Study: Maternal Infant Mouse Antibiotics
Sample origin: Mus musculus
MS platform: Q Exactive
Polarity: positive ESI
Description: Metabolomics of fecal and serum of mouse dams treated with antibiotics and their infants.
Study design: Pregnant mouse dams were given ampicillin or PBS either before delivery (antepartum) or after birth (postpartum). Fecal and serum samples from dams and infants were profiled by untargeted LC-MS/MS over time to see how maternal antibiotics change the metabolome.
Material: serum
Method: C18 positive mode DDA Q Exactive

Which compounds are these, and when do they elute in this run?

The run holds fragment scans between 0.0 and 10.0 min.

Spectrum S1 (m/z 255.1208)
- 58.040 (4),
- 59.050 (4) <C3H7O+ loss of C8H13NaO4>,
- 89.060 (10) <C4H9O2+ loss of C7H11NaO3>,
- 105.034 (16) <C7H5O+ loss of C4H15NaO4>,
- 111.044 (6) <C6H7O2+ loss of C5H13NaO3>,
- 123.080 (7) <C8H11O+ loss of C3H9NaO4>,
- 132.947 (5),
- 137.096 (11) <C9H13O+ loss of C2H7NaO4>,
- 140.068 (8),
- 149.060 (49) <C9H9O2+ loss of C2H11NaO3>,
- 161.096 (7) <C11H13O+ loss of H7NaO4>,
- 163.075 (22) <C10H11O2+ loss of CH9NaO3>,
- 175.224 (5),
- 177.092 (6) <C11H13O2+ loss of H7NaO3>,
- 179.107 (7) <C11H15O2+ loss of H5NaO3>,
- 191.107 (10),
- 194.089 (5),
- 208.103 (6),
- 255.121 (100) <precursor>
Spectrum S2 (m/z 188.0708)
- 69.087 (3),
- 71.049 (7),
- 81.070 (6),
- 83.086 (3),
- 85.065 (4),
- 85.947 (3),
- 93.070 (4),
- 95.086 (4),
- 102.955 (3),
- 107.086 (4),
- 109.065 (6),
- 111.080 (12),
- 116.952 (7),
- 117.960 (7),
- 118.949 (5),
- 118.967 (13),
- 119.957 (4),
- 119.975 (12),
- 120.126 (3),
- 120.965 (4),
- 121.973 (6),
- 123.081 (10),
- 123.117 (3),
- 125.096 (4),
- 128.049 (4),
- 130.065 (16) <C9H8N+ loss of C2H2O2>,
- 135.901 (3),
- 136.961 (4),
- 146.060 (100) <C9H8NO+ loss of C2H2O>,
- 147.064 (10),
- 153.091 (9),
- 160.076 (6) <C10H10NO+ loss of CO>,
- 171.062 (3),
- 174.055 (49) <C10H8NO2+ loss of CH2>,
- 175.059 (4),
- 188.071 (51) <precursor>
Spectrum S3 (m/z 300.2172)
- 57.070 (4) <C4H9+>,
- 58.066 (9) <C3H8N+>,
- 71.086 (5) <C5H11+>,
- 89.060 (4),
- 97.065 (3),
- 100.076 (8) <C5H10NO+>,
- 123.081 (3),
- 128.071 (100) <C6H10NO2+ loss of C10H20O2>,
- 129.074 (6),
- 133.086 (2),
- 140.144 (3),
- 142.086 (26) <C7H12NO2+ loss of C9H18O2>,
- 163.076 (3),
- 176.806 (2),
- 188.092 (40) <C8H14NO4+ loss of C8H16>,
- 189.095 (6),
- 254.211 (9) <C15H28NO2+ loss of CH2O2>,
- 300.217 (44) <precursor>
Spectrum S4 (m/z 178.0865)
- 105.034 (4) <C7H5O+ loss of C3H7NO>,
- 119.049 (6) <C8H7O+ loss of C2H5NO>,
- 132.081 (100) <C9H10N+ loss of CH2O2>,
- 133.084 (9),
- 133.102 (3),
- 178.086 (14) <precursor>
Spectrum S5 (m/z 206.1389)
- 55.055 (7) <C4H7+ loss of C5H13NO4>,
- 58.066 (3),
- 67.055 (3),
- 69.034 (4) <C4H5O+ loss of C5H15NO3>,
- 69.070 (2),
- 72.081 (16),
- 79.055 (4) <C6H7+ loss of C3H13NO4>,
- 81.070 (3),
- 83.086 (7) <C6H11+ loss of C3H9NO4>,
- 84.960 (20),
- 86.097 (40),
- 88.040 (2),
- 91.892 (4),
- 97.101 (38) <C7H13+ loss of C2H7NO4>,
- 99.104 (7),
- 102.970 (2),
- 107.086 (14) <C8H11+ loss of CH9NO4>,
- 125.096 (69) <C8H13O+ loss of CH7NO3>,
- 125.986 (4),
- 126.100 (7),
- 126.128 (64),
- 126.858 (2),
- 127.131 (6),
- 135.080 (8) <C9H11O+ loss of H9NO3>,
- 140.981 (2),
- 143.107 (9) <C8H15O2+ loss of CH5NO2>,
- 143.155 (3),
- 143.997 (9),
- 146.060 (3),
- 153.091 (6) <C9H13O2+ loss of 2 H2O + NH3>,
- 163.112 (2),
- 171.102 (63) <C9H15O3+ loss of H2O + NH3>,
- 172.105 (5),
- 189.112 (100) <C9H17O4+ loss of NH3>,
- 190.116 (12),
- 206.135 (2)
Spectrum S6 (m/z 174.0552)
- 60.056 (4),
- 67.055 (4),
- 70.066 (5),
- 79.054 (7),
- 81.070 (9),
- 85.065 (5),
- 87.044 (4),
- 90.948 (4),
- 95.086 (9),
- 97.008 (3),
- 97.065 (9),
- 99.044 (5),
- 106.992 (7),
- 109.065 (15),
- 110.068 (4),
- 111.044 (6),
- 111.080 (3),
- 113.060 (5),
- 115.039 (3),
- 116.070 (4),
- 123.044 (5),
- 125.003 (7),
- 126.956 (4),
- 127.076 (13),
- 132.903 (4),
- 133.927 (4),
- 134.003 (4),
- 137.060 (29),
- 139.075 (5),
- 146.060 (100) <C9H8NO+ loss of CO>,
- 147.064 (9),
- 151.938 (8),
- 155.974 (4),
- 155.991 (3),
- 167.837 (3),
- 174.055 (53) <precursor>
Spectrum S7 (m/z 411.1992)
- 83.086 (1) <C6H11+>,
- 90.977 (2),
- 113.995 (1) <C4H2O4+•>,
- 120.090 (2),
- 125.060 (2) <C7H9O2+>,
- 125.096 (3) <C8H13O+>,
- 129.984 (1),
- 136.087 (1),
- 143.071 (2) <C7H11O3+>,
- 183.063 (12) <C7H12NaO4+>,
- 189.113 (2) <C9H17O4+>,
- 201.112 (3) <C10H17O4+>,
- 211.094 (8) <C9H16NaO4+>,
- 214.078 (1),
- 215.127 (2) <C11H19O4+ loss of C8H13NaO4>,
- 223.094 (3) <C10H16NaO4+ loss of C9H16O4>,
- 229.144 (7) <C12H21O4+ loss of C7H11NaO4>,
- 251.126 (5) <C12H20NaO4+ loss of C7H12O4>,
- 265.141 (2) <C13H22NaO4+ loss of C6H10O4>,
- 394.106 (1),
- 396.683 (2),
- 411.199 (100) <precursor>
Spectrum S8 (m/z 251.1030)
- 53.007 (4),
- 58.066 (8),
- 60.045 (11) <C2H6NO+ loss of C10H9NO3>,
- 65.935 (4),
- 70.029 (20) <C3H4NO+ loss of C9H11NO3>,
- 88.039 (51) <C3H6NO2+ loss of C9H9NO2>,
- 89.060 (4),
- 94.065 (47) <C6H8N+ from *c1ccccc1N>,
- 101.060 (5),
- 120.045 (20) <C7H6NO+ from *C(=O)c1ccccc1N>,
- 130.050 (22) <C5H8NO3+ from *CC(NC(C)=O)C(=O)O>,
- 140.065 (4),
- 146.060 (100) <C9H8NO+ loss of C3H7NO3>,
- 147.063 (13),
- 147.081 (5),
- 150.055 (10) <C8H8NO2+ loss of C4H7NO2>,
- 158.045 (33) <C6H8NO4+ from *C(=O)CC(NC(C)=O)C(=O)O>,
- 168.145 (4),
- 174.055 (85) <C10H8NO2+ loss of C2H7NO2>,
- 175.059 (8),
- 187.978 (4),
- 192.066 (35) <C10H10NO3+ from *C(CC(=O)c1ccccc1N)C(=O)O>,
- 193.069 (6)
Spectrum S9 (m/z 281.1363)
- 59.050 (9) <C3H7O+>,
- 79.885 (5),
- 82.004 (5),
- 82.945 (12),
- 83.910 (5),
- 89.060 (31) <C4H9O2+ loss of C9H13NaO3>,
- 90.977 (6),
- 92.979 (5),
- 101.060 (10) <C5H9O2+ loss of C8H13NaO3>,
- 108.031 (5),
- 113.060 (7) <C6H9O2+ loss of C7H13NaO3>,
- 119.086 (6) <C9H11+ loss of C4H11NaO5>,
- 126.937 (5),
- 167.086 (6),
- 281.136 (100) <precursor>
Spectrum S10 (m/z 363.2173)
- 57.070 (4),
- 69.070 (10) <C5H9+>,
- 87.044 (3),
- 90.977 (11),
- 97.065 (2),
- 99.044 (3),
- 101.060 (6) <C5H9O2+>,
- 105.091 (2),
- 111.044 (15) <C6H7O2+>,
- 115.039 (10) <C5H7O3+>,
- 121.065 (4),
- 123.080 (5) <C8H11O+>,
- 129.055 (9) <C6H9O3+>,
- 147.065 (5) <C6H11O4+>,
- 149.024 (4) <C8H5O3+>,
- 158.964 (4),
- 201.112 (19) <C10H17O4+ loss of C11H14O>,
- 215.128 (100) <C11H19O4+ loss of C10H12O>,
- 216.131 (5),
- 226.952 (2),
- 233.139 (2),
- 345.206 (3),
- 363.217 (3) <precursor>
Spectrum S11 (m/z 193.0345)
- 58.066 (3),
- 68.997 (8) <C3HO2+ loss of C3H8O5>,
- 73.029 (2),
- 86.097 (5),
- 87.008 (4) <C3H3O3+ loss of C3H6O4>,
- 105.001 (10),
- 111.008 (13) <C5H3O3+ loss of CH6O4>,
- 115.003 (2) <C4H3O4+ loss of C2H6O3>,
- 129.018 (100) <C5H5O4+ loss of CH2O2 + H2O>,
- 130.022 (6),
- 135.044 (8),
- 139.003 (42),
- 140.006 (3),
- 146.060 (3),
- 147.029 (6) <C5H7O5+ loss of CH2O2>,
- 157.013 (31) <C6H5O5+ loss of 2 H2O>,
- 170.914 (4),
- 176.071 (10),
- 188.925 (6)
Spectrum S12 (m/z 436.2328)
- 58.066 (7),
- 90.977 (6),
- 95.086 (6) <C7H11+>,
- 117.055 (100) <C5H9O3+>,
- 118.058 (6),
- 135.081 (54) <C9H11O+>,
- 173.096 (11) <C12H13O+>,
- 184.074 (7),
- 191.107 (8) <C12H15O2+>,
- 209.117 (77) <C12H17O3+>,
- 251.128 (30) <C14H19O4+ loss of C9H15NO3>,
- 251.140 (7),
- 292.202 (7),
- 299.002 (6),
- 331.009 (7),
- 396.043 (6),
- 401.193 (6),
- 407.120 (6)

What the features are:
S1 (255.1208): Likely formula C11H20O5 ([M+Na]+, ion C11H20NaO5+). This ion alone may not settle the call. Observed at 2.7 min.
S2 (188.0708): The ion is C11H10NO2+. Observed at 3.4 min.
S3 (300.2172): Likely formula C16H29NO4 ([M+H]+, ion C16H30NO4+). Likely class: Carboxylic acids and derivatives. Observed at 3.6 min.
Structure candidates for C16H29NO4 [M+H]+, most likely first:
  0.22 4-(2-ethylhexoxy)-4-oxo-2-pyrrolidin-1-ylbutanoic acid, CCCCC(CC)COC(=O)CC(C(=O)O)N1CCCC1
  0.08 CCCCC(CC)COC(=O)CCN1CCCC1C(=O)O (in silico)
  0.70 none of these
S4 (178.0865): Likely formula C10H11NO2 ([M+H]+, ion C10H12NO2+). Observed at 2.5 min.
Structure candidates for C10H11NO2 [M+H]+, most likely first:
  0.12 1,2,3,4-Tetrahydroisoquinoline-3-carboxylic acid, O=C(O)C1Cc2ccccc2CN1
  0.03 O=C(O)C1NCCc2ccccc21
  0.85 none of these
S5 (206.1389): The ion is C9H20NO4+. Observed at 2.9 min.
S6 (174.0552): Likely formula C10H7NO2 ([M+H]+, ion C10H8NO2+). Observed at 1.2 min.
S7 (411.1992): Likely formula C19H32O8 ([M+Na]+, ion C19H32NaO8+). Observed at 4.0 min.
S8 (251.1030): C12H14N2O4, [M+H]+, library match (level 2). SMILES CC(=O)NC(CC(=O)c1ccccc1N)C(=O)O. Observed at 2.4 min.
S9 (281.1363): The ion is C13H22NaO5+. This ion alone may not settle the call. Observed at 3.4 min.
S10 (363.2173): Likely formula C21H30O5 ([M+H]+, ion C21H31O5+). Observed at 3.5 min.
S11 (193.0345): Formula C6H8O7, ion [M+H]+. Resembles Citric acid (O=C(O)CC(O)(CC(=O)O)C(=O)O) but not peak for peak; possibly an isomer. Observed at 0.3 min.
S12 (436.2328): Likely formula C23H30O7 ([M+NH4]+, ion C23H34NO7+). Likely class: Benzene and substituted derivatives. Observed at 3.9 min.
Structure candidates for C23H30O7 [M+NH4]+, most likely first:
  0.20 CC(=O)OCC(O)COc1ccc(C(C)(C)c2ccc(OCC(O)CO)cc2)cc1 (in silico)
  0.04 CC(=O)OC(CO)COc1ccc(C(C)(C)c2ccc(OCC(O)CO)cc2)cc1 (in silico)
  0.76 none of these
